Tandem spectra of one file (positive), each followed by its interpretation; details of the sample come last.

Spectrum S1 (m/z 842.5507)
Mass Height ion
60.0815 58 C3H10N+
67.0549 44 C5H7+
71.0735 36
79.0548 38
81.0704 38
86.0969 341 C5H12N+
91.0547 55 C7H7+
93.0703 33
95.0859 34
98.9845 41
104.1073 40
124.9999 229
184.0733 1000
185.0770 79
341.3040 33
Result: Composition C43H82NNaO11P+; not identified further. This ion alone may not settle the call. Retention time: 3.2 min.

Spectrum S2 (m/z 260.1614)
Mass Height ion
56.0502 1000 C3H6N+
58.0658 645 C3H8N+
95.0607 753 C5H7N2+ loss of C7H11N5
97.0763 779 C5H9N2+ loss of C7H9N5
109.0760 814 C6H9N2+ loss of C6H9N5
110.0713 883 C5H8N3+ loss of C7H10N4
112.0874 761 C5H10N3+ loss of C7H8N4
122.0711 634 C6H8N3+ loss of C6H10N4
124.0870 529 C6H10N3+ loss of C6H8N4
134.0712 541 C7H8N3+ loss of C5H10N4
136.0870 794 C7H10N3+ loss of C5H8N4
137.0820 529 C6H9N4+ loss of C6H9N3
148.0868 481 C8H10N3+ loss of C4H8N4
151.0976 552 C7H11N4+ loss of C5H7N3
175.0975 520 C9H11N4+ loss of C3H7N3
176.0934 500 C8H10N5+ loss of C4H8N2
258.2782 607
260.1617 844 C12H18N7+ (precursor)
Result: Composition C12H18N7+; not identified further. This ion alone may not settle the call. Retention time: 5.4 min.

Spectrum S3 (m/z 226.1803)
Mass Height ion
55.0550 449 C4H7+ loss of C9H17NO2
56.9655 502
57.0706 301 C4H9+ loss of C9H15NO2
67.0549 431 C5H7+ loss of C8H17NO2
69.0705 350 C5H9+ loss of C8H15NO2
79.0548 228 C6H7+ loss of C7H17NO2
81.0704 608 C6H9+ loss of C7H15NO2
83.0860 507 C6H11+ loss of C7H13NO2
93.0703 277 C7H9+ loss of C6H15NO2
95.0859 443 C7H11+ loss of C6H13NO2
107.0858 272 C8H11+ loss of C5H13NO2
163.1481 261 C12H19+ loss of CH5NO2
176.0957 563
180.1747 451 C12H22N+ loss of CH2O2
185.1010 543
194.1065 334
209.1534 306 C13H21O2+ loss of NH3
226.1799 1000 C13H24NO2+ (precursor)
Result: Composition C13H24NO2+; not identified further. Retention time: 2.5 min.
Structure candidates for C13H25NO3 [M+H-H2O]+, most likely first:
  13-amino-13-oxotridecanoic acid, NC(=O)CCCCCCCCCCCC(=O)O (in silico): 11%
  not listed: 89%

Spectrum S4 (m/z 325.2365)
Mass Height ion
55.0186 471 C3H3O+
55.0550 527 C4H7+
67.0548 816 C5H7+
71.0861 489
79.0548 735 C6H7+
81.0704 1000 C6H9+
91.0546 791 C7H7+
93.0702 912 C7H9+
95.0859 930 C7H11+
98.9844 516
105.0701 610 C8H9+
107.0858 444 C8H11+
109.1013 472 C8H13+
119.0856 501 C9H11+
129.0698 393 C10H9+ loss of C9H24O4
131.0855 458 C10H11+ loss of C9H22O4
143.0855 393 C11H11+ loss of C8H22O4
293.2106 574
Result: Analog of Oxandrolone (CC12COC(=O)CC1CCC1C2CCC2(C)C1CCC2(C)O); mass difference +18.0106, +H2O. That gives C19H33O4+. The formula is firmer than the structure. Retention time: 2.8 min.

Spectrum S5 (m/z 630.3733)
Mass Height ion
57.0706 110 C4H9+
60.0815 89 C3H10N+
67.0549 85 C5H7+
71.0736 90
71.0862 73 C5H11+
79.0548 56 C6H7+
81.0704 100 C6H9+
85.0289 97 C4H5O2+
86.0969 663 C5H12N+
95.0859 78 C7H11+
104.1073 255 C5H14NO+
124.9999 259
146.9817 141 C2H5NaO4P+
184.0733 1000
447.3078 115 C25H44NaO5+ loss of C5H14NO4P
571.2999 244 C27H49NaO9P+ loss of C3H9N
572.3045 73
630.3748 147 C30H58NNaO9P+ (precursor)
Result: Composition C30H58NNaO9P+; not identified further. This ion alone may not settle the call. Retention time: 3.0 min.

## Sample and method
Organism or sample type: Mus musculus
Instrument: Q Exactive
Preparation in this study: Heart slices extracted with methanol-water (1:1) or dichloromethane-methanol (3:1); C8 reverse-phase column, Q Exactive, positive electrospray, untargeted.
Extract: methanol-water (1:1)
Material: heart slices
Method: C8 column, positive mode, Q Exactive
Latitude and longitude as deposited: 35.19 N, 97.44 W
Data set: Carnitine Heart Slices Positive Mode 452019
